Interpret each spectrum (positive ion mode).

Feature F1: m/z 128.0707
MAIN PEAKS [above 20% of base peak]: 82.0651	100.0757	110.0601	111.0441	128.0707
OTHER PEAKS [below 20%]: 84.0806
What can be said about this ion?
The ion is C6H10NO2+. tR 6.4 min.
Fragment ions: m/z 82.0651 C5H8N+ (CH2O2 lost); m/z 100.0757 C5H10NO+ (CO lost); m/z 110.0601 C6H8NO+ (H2O lost); m/z 111.0441 C6H7O2+ (NH3 lost); m/z 128.0707 C6H10NO2+ (precursor)

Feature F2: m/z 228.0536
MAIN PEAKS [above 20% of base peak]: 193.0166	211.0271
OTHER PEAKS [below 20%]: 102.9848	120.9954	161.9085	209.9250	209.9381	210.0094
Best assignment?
Tentative composition C6H14NO6S+. tR 7.1 min.
Fragment ions: m/z 102.9848 C3H3O2S+; m/z 120.9954 C3H5O3S+; m/z 193.0166 C6H9O5S+ (H2O + NH3 lost); m/z 211.0271 C6H11O6S+ (NH3 lost)

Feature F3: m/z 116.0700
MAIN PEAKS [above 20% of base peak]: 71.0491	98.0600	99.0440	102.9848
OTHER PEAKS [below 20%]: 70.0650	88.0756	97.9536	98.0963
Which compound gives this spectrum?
The ion is C5H10NO2+. tR 7.4 min.
Fragment ions: m/z 71.0491 C4H7O+ (CH3NO lost); m/z 88.0756 C4H10NO+ (CO lost); m/z 98.0600 C5H8NO+ (H2O lost); m/z 99.0440 C5H7O2+ (NH3 lost)

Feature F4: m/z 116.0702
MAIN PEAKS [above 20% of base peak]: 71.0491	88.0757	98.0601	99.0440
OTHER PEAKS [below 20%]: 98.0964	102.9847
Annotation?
The ion is C5H10NO2+. tR 8.0 min.
Fragment ions: m/z 71.0491 C4H7O+ (CH3NO lost); m/z 88.0757 C4H10NO+ (CO lost); m/z 98.0601 C5H8NO+ (H2O lost); m/z 99.0440 C5H7O2+ (NH3 lost)

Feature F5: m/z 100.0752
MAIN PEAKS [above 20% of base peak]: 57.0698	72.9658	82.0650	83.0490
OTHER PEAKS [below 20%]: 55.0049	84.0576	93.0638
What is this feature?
The ion is C5H10NO+. tR 8.1 min.
Fragment ions: m/z 57.0698 C4H9+ (HNCO lost); m/z 82.0650 C5H8N+ (H2O lost); m/z 83.0490 C5H7O+ (NH3 lost)

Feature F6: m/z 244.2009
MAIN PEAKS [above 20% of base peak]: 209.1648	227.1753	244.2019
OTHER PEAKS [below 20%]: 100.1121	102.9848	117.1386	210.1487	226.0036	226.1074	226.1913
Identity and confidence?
C12H26N3O2+; most likely C12H25N3O2 as [M+H]+. No structure assigned. tR 8.5 min.
Fragment ions: m/z 100.1121 C6H14N+; m/z 117.1386 C6H17N2+; m/z 209.1648 C12H21N2O+ (H2O + NH3 lost); m/z 227.1753 C12H23N2O2+ (NH3 lost); m/z 244.2019 C12H26N3O2+ (precursor)
Structure candidates for C12H25N3O2 [M+H]+, most likely first: N'-(6-aminohexyl)hexanediamide, NCCCCCCNC(=O)CCCCC(N)=O: 0.14; something else: 0.86

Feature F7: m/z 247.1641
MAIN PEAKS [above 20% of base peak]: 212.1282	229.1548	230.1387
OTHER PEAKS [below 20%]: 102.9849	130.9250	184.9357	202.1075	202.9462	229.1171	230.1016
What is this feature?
The ion is C11H23N2O4+. tR 8.5 min.
Fragment ions: m/z 212.1282 C11H18NO3+ (H2O + NH3 lost); m/z 229.1548 C11H21N2O3+ (H2O lost); m/z 230.1387 C11H20NO4+ (NH3 lost)

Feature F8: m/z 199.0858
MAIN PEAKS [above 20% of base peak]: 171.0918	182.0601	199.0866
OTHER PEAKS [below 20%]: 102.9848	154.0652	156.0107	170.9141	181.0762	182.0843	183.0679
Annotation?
C12H11N2O+; most likely C12H10N2O as [M+H]+. No structure assigned. tR 8.9 min.
Fragment ions: m/z 154.0652 C11H8N+ (CH3NO lost); m/z 171.0918 C11H11N2+ (CO lost); m/z 181.0762 C12H9N2+ (H2O lost); m/z 182.0601 C12H8NO+ (NH3 lost); m/z 199.0866 C12H11N2O+ (precursor)

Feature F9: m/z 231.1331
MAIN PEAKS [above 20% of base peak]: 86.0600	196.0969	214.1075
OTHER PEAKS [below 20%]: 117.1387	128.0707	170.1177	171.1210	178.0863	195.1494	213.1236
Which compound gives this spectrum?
The ion is C10H19N2O4+. tR 9.0 min.
Fragment ions: m/z 86.0600 C4H8NO+; m/z 117.1387 C6H17N2+; m/z 128.0707 C6H10NO2+; m/z 170.1177 C9H16NO2+ (CH3NO2 lost); m/z 178.0863 C10H12NO2+ (2 H2O + NH3 lost); m/z 196.0969 C10H14NO3+ (H2O + NH3 lost); m/z 213.1236 C10H17N2O3+ (H2O lost); m/z 214.1075 C10H16NO4+ (NH3 lost)

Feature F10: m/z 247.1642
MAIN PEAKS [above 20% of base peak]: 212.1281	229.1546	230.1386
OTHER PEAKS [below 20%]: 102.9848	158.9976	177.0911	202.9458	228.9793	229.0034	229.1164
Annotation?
The ion is C11H23N2O4+. tR 9.0 min.
Fragment ions: m/z 212.1281 C11H18NO3+ (H2O + NH3 lost); m/z 229.1546 C11H21N2O3+ (H2O lost); m/z 230.1386 C11H20NO4+ (NH3 lost)

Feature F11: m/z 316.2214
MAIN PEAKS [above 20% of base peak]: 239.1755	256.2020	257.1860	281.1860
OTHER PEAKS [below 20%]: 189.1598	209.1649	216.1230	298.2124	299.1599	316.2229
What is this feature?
Level 4: C15H29N3O4 | [M+H]+. tR 9.3 min.
Fragment ions: m/z 216.1230 C10H18NO4+; m/z 239.1755 C13H23N2O2+ (C2H7NO2 lost); m/z 256.2020 C13H26N3O2+ (C2H4O2 lost); m/z 257.1860 C13H25N2O3+ (C2H5NO lost); m/z 281.1860 C15H25N2O3+ (H2O + NH3 lost); m/z 298.2124 C15H28N3O3+ (H2O lost); m/z 316.2229 C15H30N3O4+ (precursor)

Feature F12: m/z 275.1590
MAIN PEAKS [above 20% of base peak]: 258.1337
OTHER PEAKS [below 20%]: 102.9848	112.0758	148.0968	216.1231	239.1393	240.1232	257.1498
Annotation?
C12H23N2O5+; most likely C12H22N2O5 as [M+H]+. No structure assigned. Likely class: Carboxylic acids and derivatives. tR 9.4 min.
Fragment ions: m/z 240.1232 C12H18NO4+ (H2O + NH3 lost); m/z 257.1498 C12H21N2O4+ (H2O lost); m/z 258.1337 C12H20NO5+ (NH3 lost)

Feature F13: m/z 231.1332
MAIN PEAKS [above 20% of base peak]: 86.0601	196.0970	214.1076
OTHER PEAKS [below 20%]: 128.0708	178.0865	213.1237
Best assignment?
The ion is C10H19N2O4+. Likely class: Carboxylic acids and derivatives. tR 9.5 min.
Fragment ions: m/z 86.0601 C4H8NO+; m/z 128.0708 C6H10NO2+; m/z 178.0865 C10H12NO2+ (2 H2O + NH3 lost); m/z 196.0970 C10H14NO3+ (H2O + NH3 lost); m/z 213.1237 C10H17N2O3+ (H2O lost); m/z 214.1076 C10H16NO4+ (NH3 lost)

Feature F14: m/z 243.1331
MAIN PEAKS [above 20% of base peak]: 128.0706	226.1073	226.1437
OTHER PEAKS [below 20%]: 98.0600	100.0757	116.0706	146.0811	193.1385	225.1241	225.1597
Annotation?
Tentative composition C11H19N2O4+. tR 9.6 min.
Fragment ions: m/z 98.0600 C5H8NO+; m/z 100.0757 C5H10NO+; m/z 116.0706 C5H10NO2+; m/z 128.0706 C6H10NO2+; m/z 146.0811 C6H12NO3+ (C5H7NO lost); m/z 225.1241 C11H17N2O3+ (H2O lost); m/z 226.1073 C11H16NO4+ (NH3 lost)

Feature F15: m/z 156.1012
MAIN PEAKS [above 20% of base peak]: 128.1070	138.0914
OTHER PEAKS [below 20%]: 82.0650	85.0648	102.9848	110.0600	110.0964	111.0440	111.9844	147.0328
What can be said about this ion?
C8H14NO2+; most likely C8H13NO2 as [M+H]+. No structure assigned. tR 9.7 min.
Fragment ions: m/z 85.0648 C5H9O+ (C3H5NO lost); m/z 110.0964 C7H12N+ (CH2O2 lost); m/z 128.1070 C7H14NO+ (CO lost); m/z 138.0914 C8H12NO+ (H2O lost)

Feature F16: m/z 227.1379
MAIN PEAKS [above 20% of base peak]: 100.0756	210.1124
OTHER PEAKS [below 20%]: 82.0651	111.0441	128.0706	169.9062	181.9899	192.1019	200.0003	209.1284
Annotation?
Tentative composition C11H19N2O3+. tR 9.9 min.
Fragment ions: m/z 82.0651 C5H8N+; m/z 100.0756 C5H10NO+; m/z 128.0706 C6H10NO2+ (C5H9NO lost); m/z 209.1284 C11H17N2O2+ (H2O lost); m/z 210.1124 C11H16NO3+ (NH3 lost)

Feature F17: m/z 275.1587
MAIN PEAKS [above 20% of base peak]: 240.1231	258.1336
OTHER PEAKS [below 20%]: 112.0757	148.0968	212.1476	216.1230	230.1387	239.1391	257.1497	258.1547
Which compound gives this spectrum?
C12H23N2O5+; most likely C12H22N2O5 as [M+H]+. No structure assigned. Likely class: Carboxylic acids and derivatives. tR 10.0 min.
Fragment ions: m/z 112.0757 C6H10NO+; m/z 240.1231 C12H18NO4+ (H2O + NH3 lost); m/z 257.1497 C12H21N2O4+ (H2O lost); m/z 258.1336 C12H20NO5+ (NH3 lost)

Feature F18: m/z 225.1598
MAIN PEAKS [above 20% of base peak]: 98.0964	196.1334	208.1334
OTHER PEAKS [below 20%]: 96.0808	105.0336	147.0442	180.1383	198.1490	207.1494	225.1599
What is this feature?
The ion is C12H21N2O2+. tR 10.1 min.
Fragment ions: m/z 98.0964 C6H12N+; m/z 196.1334 C11H18NO2+ (CH3N lost); m/z 198.1490 C11H20NO2+ (HCN lost); m/z 207.1494 C12H19N2O+ (H2O lost); m/z 208.1334 C12H18NO2+ (NH3 lost); m/z 225.1599 C12H21N2O2+ (precursor)

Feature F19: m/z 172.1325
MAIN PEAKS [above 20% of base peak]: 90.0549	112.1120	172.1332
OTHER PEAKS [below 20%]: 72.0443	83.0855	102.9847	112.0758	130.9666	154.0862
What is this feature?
C9H18NO2+; most likely C9H17NO2 as [M+H]+. No structure assigned. tR 10.2 min.
Fragment ions: m/z 72.0443 C3H6NO+; m/z 90.0549 C3H8NO2+ (C6H10 lost); m/z 112.1120 C7H14N+ (C2H4O2 lost); m/z 172.1332 C9H18NO2+ (precursor)

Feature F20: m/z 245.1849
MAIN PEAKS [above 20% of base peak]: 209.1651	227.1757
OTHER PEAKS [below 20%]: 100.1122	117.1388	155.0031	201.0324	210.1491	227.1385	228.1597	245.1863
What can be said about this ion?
C12H25N2O3+; most likely C12H24N2O3 as [M+H]+. No structure assigned. tR 10.5 min.
Fragment ions: m/z 100.1122 C6H14N+; m/z 117.1388 C6H17N2+; m/z 209.1651 C12H21N2O+ (2 H2O lost); m/z 210.1491 C12H20NO2+ (H2O + NH3 lost); m/z 227.1757 C12H23N2O2+ (H2O lost); m/z 245.1863 C12H25N2O3+ (precursor)
Structure candidates for C12H24N2O3 [M+H]+, most likely first: 6-(6-aminohexylamino)-6-oxohexanoic acid, NCCCCCCNC(=O)CCCCC(=O)O (in silico): 0.14; something else: 0.86

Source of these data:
Source given for the study: environmental samples
Acquired on: LTQ Orbitrap Velos Pro
This injection: treatment: DBNPA biocide; material: stream water; time: day 0; health: hydraulic fracturing impacted; microcosm type: abiotic; setting: Laurel stream
Project: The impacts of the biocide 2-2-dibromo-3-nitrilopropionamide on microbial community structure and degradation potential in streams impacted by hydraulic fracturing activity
